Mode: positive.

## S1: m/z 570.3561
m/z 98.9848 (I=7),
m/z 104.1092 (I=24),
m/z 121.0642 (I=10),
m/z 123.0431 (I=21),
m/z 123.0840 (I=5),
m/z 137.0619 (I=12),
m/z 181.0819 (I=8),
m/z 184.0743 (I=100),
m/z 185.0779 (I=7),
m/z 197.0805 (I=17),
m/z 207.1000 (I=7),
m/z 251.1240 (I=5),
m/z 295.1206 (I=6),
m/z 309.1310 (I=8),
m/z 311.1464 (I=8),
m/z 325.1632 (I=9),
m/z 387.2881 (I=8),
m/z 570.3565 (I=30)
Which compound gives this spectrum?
Lipid: LPC 22:5 (C30H52NO7P, [M+H]+). It comes off at 420 s.
Peaks: 570.3565 = precursor; 311.1464 = C23H19O+; 184.0743 = C5H15NO4P+; 98.9848 = H4O4P+

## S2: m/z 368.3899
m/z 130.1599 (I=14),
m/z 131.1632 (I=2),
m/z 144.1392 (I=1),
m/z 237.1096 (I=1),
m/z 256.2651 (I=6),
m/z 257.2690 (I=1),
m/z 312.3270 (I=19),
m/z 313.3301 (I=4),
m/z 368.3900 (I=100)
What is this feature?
C24H50NO+; most likely C24H49NO as [M+H]+. No structure assigned. Likely class: Fatty Acyls. It comes off at 632 s.
Peaks: 368.3900 = precursor; 312.3270 = C20H42NO+ (C4H8 lost); 256.2651 = C16H34NO+; 144.1392 = C8H18NO+; 130.1599 = C8H20N+
Chance of each structure for C24H49NO [M+H]+: N,N-dibutylhexadecanamide, CCCCCCCCCCCCCCCC(=O)N(CCCC)CCCC (0.29); CCCCCCCCCCCCCCCC(=O)N(CC(C)C)CC(C)C (in silico) (0.10); something else (0.61)

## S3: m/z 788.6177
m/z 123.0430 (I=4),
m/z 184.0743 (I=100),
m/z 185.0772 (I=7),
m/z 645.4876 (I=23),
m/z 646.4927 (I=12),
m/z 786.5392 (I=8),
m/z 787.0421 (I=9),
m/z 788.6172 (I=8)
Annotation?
Lipid: PC 36:1 (C44H86NO8P, [M+H]+). It comes off at 590 s.
Peaks: 788.6172 = precursor; 645.4876 = C36H70O7P+; 184.0743 = C5H15NO4P+

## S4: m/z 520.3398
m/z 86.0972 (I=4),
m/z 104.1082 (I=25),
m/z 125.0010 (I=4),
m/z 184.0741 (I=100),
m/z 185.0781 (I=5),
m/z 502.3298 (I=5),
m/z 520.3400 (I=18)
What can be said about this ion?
Fragments are those of a lysophosphatidylcholine. Mass fits LPC 18:2, C26H50NO7P, as [M+H]+. It comes off at 408 s.
Peaks: 520.3400 = precursor; 502.3298 = C26H49NO6P+ (H2O lost); 184.0741 = C5H15NO4P+; 125.0010 = C2H6O4P+; 104.1082 = C5H14NO+; 86.0972 = C5H12N+

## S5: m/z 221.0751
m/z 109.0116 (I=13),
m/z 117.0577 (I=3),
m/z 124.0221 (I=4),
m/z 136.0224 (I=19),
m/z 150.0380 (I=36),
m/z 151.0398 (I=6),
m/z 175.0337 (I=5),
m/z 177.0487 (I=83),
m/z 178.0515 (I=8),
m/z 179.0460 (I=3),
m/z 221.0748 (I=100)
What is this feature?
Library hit: 2-(4-Morpholinyl)benzothiazole; C11H12N2OS; [M+H]+; c1ccc2sc(N3CCOCC3)nc2c1. Compound class: Organoheterocyclic compounds / Benzothiazoles. It comes off at 279 s.
Peaks: 221.0748 = precursor; 177.0487 = C9H9N2S+ (C2H4O lost); 175.0337 = C9H7N2S+ (C2H6O lost); 150.0380 = C8H8NS+ (C3H5NO lost); 136.0224 = C7H6NS+ (*c1nc2ccccc2s1); 124.0221 = C6H6NS+ (C5H7NO lost)

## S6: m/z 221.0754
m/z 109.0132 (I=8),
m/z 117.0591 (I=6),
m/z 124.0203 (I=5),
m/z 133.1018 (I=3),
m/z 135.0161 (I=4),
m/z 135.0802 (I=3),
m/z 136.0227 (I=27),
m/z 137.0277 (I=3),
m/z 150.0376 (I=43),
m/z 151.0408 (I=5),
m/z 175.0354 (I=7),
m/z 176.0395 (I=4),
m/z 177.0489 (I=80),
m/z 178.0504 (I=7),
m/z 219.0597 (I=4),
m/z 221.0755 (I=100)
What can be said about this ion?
[M+H]+, C11H12N2OS, c1ccc2sc(N3CCOCC3)nc2c1, 2-(4-Morpholinyl)benzothiazole [level 2]. Compound class: Organoheterocyclic compounds / Benzothiazoles. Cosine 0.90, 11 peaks. It comes off at 312 s.
Peaks: 221.0755 = precursor; 177.0489 = C9H9N2S+ (C2H4O lost); 150.0376 = C8H8NS+ (C3H5NO lost); 136.0227 = C7H6NS+ (*c1nc2ccccc2s1)

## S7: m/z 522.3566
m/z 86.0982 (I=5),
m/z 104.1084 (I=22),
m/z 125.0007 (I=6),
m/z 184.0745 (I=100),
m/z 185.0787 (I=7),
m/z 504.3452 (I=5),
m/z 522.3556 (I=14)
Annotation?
LPC 18:1, C26H52NO7P, [M+H]+; lysophosphatidylcholine by its class-specific fragments. It comes off at 433 s.
Peaks: 522.3556 = precursor; 184.0745 = C5H15NO4P+; 125.0007 = C2H6O4P+; 104.1084 = C5H14NO+

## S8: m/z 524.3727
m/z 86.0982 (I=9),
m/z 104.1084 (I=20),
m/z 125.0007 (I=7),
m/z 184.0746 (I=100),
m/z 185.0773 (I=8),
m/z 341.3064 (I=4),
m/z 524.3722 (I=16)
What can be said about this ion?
Lipid: LPC 18:0 (C26H54NO7P, [M+H]+). It comes off at 460 s.
Peaks: 524.3722 = precursor; 341.3064 = C21H41O3+; 184.0746 = C5H15NO4P+; 125.0007 = C2H6O4P+; 104.1084 = C5H14NO+

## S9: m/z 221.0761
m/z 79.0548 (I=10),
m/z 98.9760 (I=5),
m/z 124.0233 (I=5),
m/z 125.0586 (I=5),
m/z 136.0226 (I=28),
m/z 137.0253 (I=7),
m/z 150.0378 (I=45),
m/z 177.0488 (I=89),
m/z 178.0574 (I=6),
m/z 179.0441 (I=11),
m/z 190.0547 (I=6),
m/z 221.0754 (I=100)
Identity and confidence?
[M+H]+ of C11H12N2OS: 2-(4-Morpholinyl)benzothiazole, c1ccc2sc(N3CCOCC3)nc2c1. Likely class: Benzothiazoles. It comes off at 365 s.
Peaks: 221.0754 = precursor; 177.0488 = C9H9N2S+ (C2H4O lost); 150.0378 = C8H8NS+ (C3H5NO lost); 136.0226 = C7H6NS+ (*c1nc2ccccc2s1); 124.0233 = C6H6NS+ (C5H7NO lost); 79.0548 = C6H7+
Chance of each structure for C11H12N2OS [M+H]+: 2-(4-Morpholinyl)benzothiazole, c1ccc2sc(N3CCOCC3)nc2c1 (0.91); something else (0.09)

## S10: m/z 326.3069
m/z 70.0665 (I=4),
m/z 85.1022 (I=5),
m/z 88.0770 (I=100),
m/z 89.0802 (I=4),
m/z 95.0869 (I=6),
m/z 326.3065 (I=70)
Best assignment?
Ion formula C20H40NO2+; adduct and structure open. It comes off at 532 s.
Peaks: 326.3065 = precursor; 95.0869 = C7H11+; 88.0770 = C4H10NO+; 85.1022 = C6H13+; 70.0665 = C4H8N+

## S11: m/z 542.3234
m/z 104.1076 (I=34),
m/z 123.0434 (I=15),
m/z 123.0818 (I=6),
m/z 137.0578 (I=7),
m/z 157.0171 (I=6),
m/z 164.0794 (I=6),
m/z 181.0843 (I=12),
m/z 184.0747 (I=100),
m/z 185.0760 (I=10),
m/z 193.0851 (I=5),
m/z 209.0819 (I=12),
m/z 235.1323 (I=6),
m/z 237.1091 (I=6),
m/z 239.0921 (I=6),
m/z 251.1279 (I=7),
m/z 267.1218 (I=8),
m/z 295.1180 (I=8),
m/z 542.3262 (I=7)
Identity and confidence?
Fragments are those of a lysophosphatidylcholine. Mass fits LPC 20:5, C28H48NO7P, as [M+H]+. It comes off at 394 s.
Peaks: 542.3262 = precursor; 184.0747 = C5H15NO4P+; 104.1076 = C5H14NO+

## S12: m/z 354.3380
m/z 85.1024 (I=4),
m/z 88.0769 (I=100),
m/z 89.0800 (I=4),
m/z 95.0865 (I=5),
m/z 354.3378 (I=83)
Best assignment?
C22H44NO2+; most likely C22H43NO2 as [M+H]+. No structure assigned. It comes off at 572 s.
Peaks: 354.3378 = precursor; 95.0865 = C7H11+; 88.0769 = C4H10NO+; 85.1024 = C6H13+
Chance of each structure for C22H43NO2 [M+H]+: 1-morpholin-4-yloctadecan-1-one, CCCCCCCCCCCCCCCCCC(=O)N1CCOCC1 (0.27); something else (0.73)

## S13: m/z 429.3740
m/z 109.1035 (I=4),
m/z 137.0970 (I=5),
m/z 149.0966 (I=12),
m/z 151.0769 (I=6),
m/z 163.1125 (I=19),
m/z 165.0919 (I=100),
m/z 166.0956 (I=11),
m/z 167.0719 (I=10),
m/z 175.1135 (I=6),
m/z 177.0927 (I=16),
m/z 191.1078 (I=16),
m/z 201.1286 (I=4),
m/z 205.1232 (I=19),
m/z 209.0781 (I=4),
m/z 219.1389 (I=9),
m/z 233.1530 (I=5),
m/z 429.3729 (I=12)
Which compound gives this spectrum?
Ion formula C29H49O2+; adduct and structure open. Likely class: Prenol lipids. It comes off at 631 s.
Peaks: 429.3729 = precursor; 219.1389 = C14H19O2+; 205.1232 = C13H17O2+; 201.1286 = C14H17O+; 191.1078 = C12H15O2+; 177.0927 = C11H13O2+; 175.1135 = C12H15O+; 165.0919 = C10H13O2+; 163.1125 = C11H15O+; 151.0769 = C9H11O2+; 149.0966 = C10H13O+; 137.0970 = C9H13O+
Chance of each structure: Cc1c(C)c2c(c(C)c1O)C=CC(C)(CCCC(C)CCCC(C)CCCC(C)C)O2 as [M+H]+ (0.12); Tocopherylquinone, CC1=C(C)C(=O)C(CCC(C)(O)CCCC(C)CCCC(C)CCCC(C)C)=C(C)C1=O as [M+H-H2O]+ (0.09); Cc1c(C)c2c(c(C)c1O)CCC(C)(CCCC(C)CCCC(C)CCCC(C)(C)O)O2 as [M+H-H2O]+ (0.04); 13-hydroxy-alpha-tocopherol, Cc1c(C)c2c(c(C)c1O)CCC(C)(CCCC(C)CCCC(C)CCCC(C)CO)O2 as [M+H-H2O]+ (0.03); something else (0.72)

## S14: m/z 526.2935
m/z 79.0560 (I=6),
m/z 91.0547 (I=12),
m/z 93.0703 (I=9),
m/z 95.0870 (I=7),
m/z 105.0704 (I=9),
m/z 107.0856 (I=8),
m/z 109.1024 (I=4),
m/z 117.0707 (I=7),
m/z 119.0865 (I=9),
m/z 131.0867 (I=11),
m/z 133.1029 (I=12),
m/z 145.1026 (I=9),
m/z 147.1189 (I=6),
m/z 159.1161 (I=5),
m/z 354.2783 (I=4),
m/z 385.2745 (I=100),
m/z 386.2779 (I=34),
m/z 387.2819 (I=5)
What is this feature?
Fragments are those of a lysophosphatidylethanolamine. Mass fits LPE 22:6, C27H44NO7P, as [M+H]+. It comes off at 401 s.
Peaks: 147.1189 = C11H15+; 145.1026 = C11H13+; 133.1029 = C10H13+; 131.0867 = C10H11+; 119.0865 = C9H11+; 117.0707 = C9H9+; 109.1024 = C8H13+; 107.0856 = C8H11+; 105.0704 = C8H9+; 95.0870 = C7H11+; 93.0703 = C7H9+; 91.0547 = C7H7+

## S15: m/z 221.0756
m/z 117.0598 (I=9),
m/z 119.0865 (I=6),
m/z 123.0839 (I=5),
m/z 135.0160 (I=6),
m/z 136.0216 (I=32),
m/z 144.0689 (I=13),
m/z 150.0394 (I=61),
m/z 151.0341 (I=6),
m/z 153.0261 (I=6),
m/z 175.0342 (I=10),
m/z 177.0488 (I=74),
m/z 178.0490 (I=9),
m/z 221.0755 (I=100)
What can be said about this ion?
2-(4-Morpholinyl)benzothiazole, C11H12N2OS, [M+H]+, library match (level 2). SMILES c1ccc2sc(N3CCOCC3)nc2c1. Compound class: Organoheterocyclic compounds / Benzothiazoles. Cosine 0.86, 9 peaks. It comes off at 349 s.
Peaks: 221.0755 = precursor; 177.0488 = C9H9N2S+ (C2H4O lost); 175.0342 = C9H7N2S+ (C2H6O lost); 151.0341 = C7H7N2S+ (C4H6O lost); 144.0689 = C9H8N2+•; 136.0216 = C7H6NS+ (*c1nc2ccccc2s1)

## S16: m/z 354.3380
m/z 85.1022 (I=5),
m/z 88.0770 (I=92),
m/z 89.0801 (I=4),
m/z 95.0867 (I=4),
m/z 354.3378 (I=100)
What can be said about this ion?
C22H44NO2+; most likely C22H43NO2 as [M+H]+. No structure assigned. It comes off at 570 s.
Peaks: 354.3378 = precursor; 95.0867 = C7H11+; 88.0770 = C4H10NO+; 85.1022 = C6H13+
Chance of each structure for C22H43NO2 [M+H]+: 1-morpholin-4-yloctadecan-1-one, CCCCCCCCCCCCCCCCCC(=O)N1CCOCC1 (0.27); something else (0.73)

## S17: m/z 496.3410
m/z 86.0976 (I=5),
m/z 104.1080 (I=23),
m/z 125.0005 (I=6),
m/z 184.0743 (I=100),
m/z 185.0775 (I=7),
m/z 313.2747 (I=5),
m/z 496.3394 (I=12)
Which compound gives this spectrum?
lysophosphatidylcholine; LPC 16:0; C24H50NO7P; [M+H]+. It comes off at 421 s.
Peaks: 496.3394 = precursor; 313.2747 = C19H37O3+; 184.0743 = C5H15NO4P+; 125.0005 = C2H6O4P+; 104.1080 = C5H14NO+; 86.0976 = C5H12N+

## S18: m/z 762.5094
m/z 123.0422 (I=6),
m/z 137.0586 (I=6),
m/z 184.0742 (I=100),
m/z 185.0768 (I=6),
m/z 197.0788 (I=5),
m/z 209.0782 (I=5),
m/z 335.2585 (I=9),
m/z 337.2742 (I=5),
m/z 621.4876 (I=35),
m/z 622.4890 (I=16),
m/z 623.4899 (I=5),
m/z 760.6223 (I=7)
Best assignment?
Ion formula C43H73NO8P+; adduct and structure open. Likely class: Glycerophospholipids. It comes off at 602 s.
Peaks: 337.2742 = C21H37O3+; 184.0742 = C5H15NO4P+

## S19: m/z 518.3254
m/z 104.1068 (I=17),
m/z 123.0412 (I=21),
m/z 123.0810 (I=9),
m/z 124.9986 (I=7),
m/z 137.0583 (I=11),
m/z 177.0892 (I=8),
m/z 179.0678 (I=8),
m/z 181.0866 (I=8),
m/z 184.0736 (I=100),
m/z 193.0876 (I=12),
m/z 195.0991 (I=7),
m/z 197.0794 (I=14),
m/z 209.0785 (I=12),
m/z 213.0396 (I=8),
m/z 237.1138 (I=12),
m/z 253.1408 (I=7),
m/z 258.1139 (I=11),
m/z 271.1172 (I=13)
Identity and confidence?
[M+H]+ of LPC 18:3, C26H48NO7P (rule-based lipid annotation). It comes off at 392 s.
Peaks: 258.1139 = C15H16NO3+; 193.0876 = C11H13O3+; 184.0736 = C5H15NO4P+; 181.0866 = C10H13O3+; 104.1068 = C5H14NO+

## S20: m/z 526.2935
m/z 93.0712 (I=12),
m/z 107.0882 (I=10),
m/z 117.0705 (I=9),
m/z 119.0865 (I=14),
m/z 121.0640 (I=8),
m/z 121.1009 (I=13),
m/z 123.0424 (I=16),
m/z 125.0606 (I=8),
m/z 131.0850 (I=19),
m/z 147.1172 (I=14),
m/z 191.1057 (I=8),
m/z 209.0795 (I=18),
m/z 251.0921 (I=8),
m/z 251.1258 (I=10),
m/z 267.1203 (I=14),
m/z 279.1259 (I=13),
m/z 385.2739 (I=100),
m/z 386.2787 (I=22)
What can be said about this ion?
[M+H]+ of LPE 22:6, C27H44NO7P (rule-based lipid annotation). It comes off at 403 s.
Peaks: 267.1203 = C21H15+; 147.1172 = C11H15+; 125.0606 = C7H9O2+; 119.0865 = C9H11+; 117.0705 = C9H9+; 93.0712 = C7H9+

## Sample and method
Source given for the study: food metagenome
Mass spectrometer: maXis
This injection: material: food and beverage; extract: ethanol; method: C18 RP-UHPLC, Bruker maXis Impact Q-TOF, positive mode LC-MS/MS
Dataset: Global Foodomics dataset 3500
